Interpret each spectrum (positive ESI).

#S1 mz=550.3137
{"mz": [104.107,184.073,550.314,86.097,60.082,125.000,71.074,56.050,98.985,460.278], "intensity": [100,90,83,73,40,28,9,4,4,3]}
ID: The ion is C26H49NO9P+. Estimated probability 0.93. It comes off at 7.0 min.
Peak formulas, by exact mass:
- m/z 56.050 C3H6N+
- m/z 60.082 C3H10N+
- m/z 86.097 C5H12N+
- m/z 104.107 C5H14NO+
- m/z 125.000 C2H6O4P+
- m/z 184.073 C5H15NO4P+
- m/z 550.314 C26H49NO9P+ precursor

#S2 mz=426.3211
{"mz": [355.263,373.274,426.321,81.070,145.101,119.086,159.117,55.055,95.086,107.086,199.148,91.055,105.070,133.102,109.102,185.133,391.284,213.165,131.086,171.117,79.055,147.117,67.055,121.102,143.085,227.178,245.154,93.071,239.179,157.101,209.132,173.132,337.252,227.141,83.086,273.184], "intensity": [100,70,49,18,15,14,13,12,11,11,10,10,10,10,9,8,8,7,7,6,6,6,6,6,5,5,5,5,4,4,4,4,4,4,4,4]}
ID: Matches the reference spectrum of cholic acid. Formula C24H40O5, ion [M+NH4]+, structure CC(CCC(=O)O)C1CCC2C3C(O)CC4CC(O)CCC4(C)C3CC(O)C12C. Stereochemistry is not determined. It comes off at 7.2 min.
Peak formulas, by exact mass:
- m/z 55.055 C4H7+
- m/z 67.055 C5H7+
- m/z 79.055 C6H7+
- m/z 81.070 C6H9+
- m/z 83.086 C6H11+
- m/z 91.055 C7H7+
- m/z 93.071 C7H9+
- m/z 95.086 C7H11+
- m/z 105.070 C8H9+
- m/z 107.086 C8H11+
- m/z 109.102 C8H13+
- m/z 119.086 C9H11+
- m/z 121.102 C9H13+
- m/z 131.086 C10H11+
- m/z 133.102 C10H13+
- m/z 143.085 C11H11+
- m/z 145.101 C11H13+
- m/z 147.117 C11H15+
- m/z 159.117 C12H15+
- m/z 171.117 C13H15+
- m/z 173.132 C13H17+
- m/z 185.133 C14H17+
- m/z 199.148 C15H19+
- m/z 213.165 C16H21+
- m/z 373.274 C24H37O3+
- m/z 391.284 C24H39O4+
- m/z 426.321 C24H44NO5+ precursor

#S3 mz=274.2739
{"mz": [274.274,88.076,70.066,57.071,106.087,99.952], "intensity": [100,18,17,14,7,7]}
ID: The ion is C16H36NO2+. Estimated probability 1.00. It comes off at 6.7 min.
Candidates, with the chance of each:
- Palmitic acid, CCCCCCCCCCCCCCCC(=O)O as [M+NH4]+ (30%)
- Lauryldiethanolamine, CCCCCCCCCCCCN(CCO)CCO as [M+H]+ (30%)
- Methyl pentadecanoate, CCCCCCCCCCCCCCC(=O)OC as [M+NH4]+ (3%)
- other (37%)
Peak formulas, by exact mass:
- m/z 57.071 C4H9+
- m/z 70.066 C4H8N+
- m/z 88.076 C4H10NO+
- m/z 106.087 C4H12NO2+
- m/z 274.274 C16H36NO2+ precursor

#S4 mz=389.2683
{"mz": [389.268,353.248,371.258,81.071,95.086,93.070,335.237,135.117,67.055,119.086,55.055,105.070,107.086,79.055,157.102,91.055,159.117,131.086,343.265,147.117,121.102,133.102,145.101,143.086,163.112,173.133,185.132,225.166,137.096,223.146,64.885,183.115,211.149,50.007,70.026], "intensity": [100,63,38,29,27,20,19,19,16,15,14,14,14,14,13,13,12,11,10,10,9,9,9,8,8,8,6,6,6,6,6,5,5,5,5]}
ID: The ion is C24H37O4+. Estimated probability 1.00. It comes off at 7.3 min.
Peak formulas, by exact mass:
- m/z 55.055 C4H7+
- m/z 67.055 C5H7+
- m/z 79.055 C6H7+
- m/z 81.071 C6H9+
- m/z 91.055 C7H7+
- m/z 93.070 C7H9+
- m/z 95.086 C7H11+
- m/z 105.070 C8H9+
- m/z 107.086 C8H11+
- m/z 119.086 C9H11+
- m/z 121.102 C9H13+
- m/z 131.086 C10H11+
- m/z 133.102 C10H13+
- m/z 135.117 C10H15+
- m/z 137.096 C9H13O+
- m/z 143.086 C11H11+
- m/z 145.101 C11H13+
- m/z 147.117 C11H15+
- m/z 157.102 C12H13+
- m/z 159.117 C12H15+
- m/z 163.112 C11H15O+
- m/z 173.133 C13H17+
- m/z 211.149 C16H19+
- m/z 343.265 C23H35O2+
- m/z 353.248 C24H33O2+
- m/z 389.268 C24H37O4+ precursor

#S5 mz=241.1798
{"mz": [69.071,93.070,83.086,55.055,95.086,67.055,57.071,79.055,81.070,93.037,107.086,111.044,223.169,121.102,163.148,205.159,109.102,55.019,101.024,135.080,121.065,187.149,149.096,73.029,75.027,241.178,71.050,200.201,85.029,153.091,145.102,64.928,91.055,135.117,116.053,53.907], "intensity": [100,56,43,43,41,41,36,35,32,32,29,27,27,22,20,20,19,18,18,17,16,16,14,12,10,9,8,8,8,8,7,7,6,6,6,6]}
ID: The ion is C14H25O3+. Estimated probability 0.99. It comes off at 6.6 min.
Peak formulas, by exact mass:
- m/z 55.019 C3H3O+
- m/z 55.055 C4H7+
- m/z 57.071 C4H9+
- m/z 67.055 C5H7+
- m/z 69.071 C5H9+
- m/z 71.050 C4H7O+
- m/z 73.029 C3H5O2+
- m/z 79.055 C6H7+
- m/z 81.070 C6H9+
- m/z 83.086 C6H11+
- m/z 85.029 C4H5O2+
- m/z 91.055 C7H7+
- m/z 93.070 C7H9+
- m/z 95.086 C7H11+
- m/z 101.024 C4H5O3+
- m/z 107.086 C8H11+
- m/z 109.102 C8H13+
- m/z 111.044 C6H7O2+
- m/z 121.065 C8H9O+
- m/z 121.102 C9H13+
- m/z 135.117 C10H15+
- m/z 145.102 C11H13+
- m/z 153.091 C9H13O2+
- m/z 163.148 C12H19+
- m/z 187.149 C14H19+
- m/z 241.178 C14H25O3+ precursor

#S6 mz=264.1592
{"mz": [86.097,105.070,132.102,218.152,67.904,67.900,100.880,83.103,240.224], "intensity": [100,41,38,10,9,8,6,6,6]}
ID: Ion C15H22NO3+, likely [M+H]+ of C15H21NO3; structure open. Estimated probability 0.98. It comes off at 6.9 min.
Peak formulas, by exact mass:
- m/z 86.097 C5H12N+
- m/z 105.070 C8H9+
- m/z 132.102 C6H14NO2+

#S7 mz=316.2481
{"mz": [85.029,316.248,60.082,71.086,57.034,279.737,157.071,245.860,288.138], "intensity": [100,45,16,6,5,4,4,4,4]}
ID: The ion is C17H34NO4+. Estimated probability 1.00. It comes off at 6.3 min.
Peak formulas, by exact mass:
- m/z 57.034 C3H5O+
- m/z 60.082 C3H10N+
- m/z 71.086 C5H11+
- m/z 85.029 C4H5O2+
- m/z 316.248 C17H34NO4+ precursor

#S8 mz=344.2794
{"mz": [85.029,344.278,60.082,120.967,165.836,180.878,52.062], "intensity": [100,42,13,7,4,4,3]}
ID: The ion is C19H38NO4+. Estimated probability 1.00. It comes off at 7.4 min.
Peak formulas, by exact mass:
- m/z 60.082 C3H10N+
- m/z 85.029 C4H5O2+
- m/z 344.278 C19H38NO4+ precursor

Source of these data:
Source: Mus musculus
Mass spectrometer: Q Exactive
Preparation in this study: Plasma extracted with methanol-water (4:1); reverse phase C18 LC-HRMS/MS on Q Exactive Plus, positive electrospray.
Health: healthy
Strain: C57Bl/6j
Material: blood plasma
Treatment: prebiotic
Extract: methanol-water (4:1)
Method: C18 positive, Q Exactive Plus
Project: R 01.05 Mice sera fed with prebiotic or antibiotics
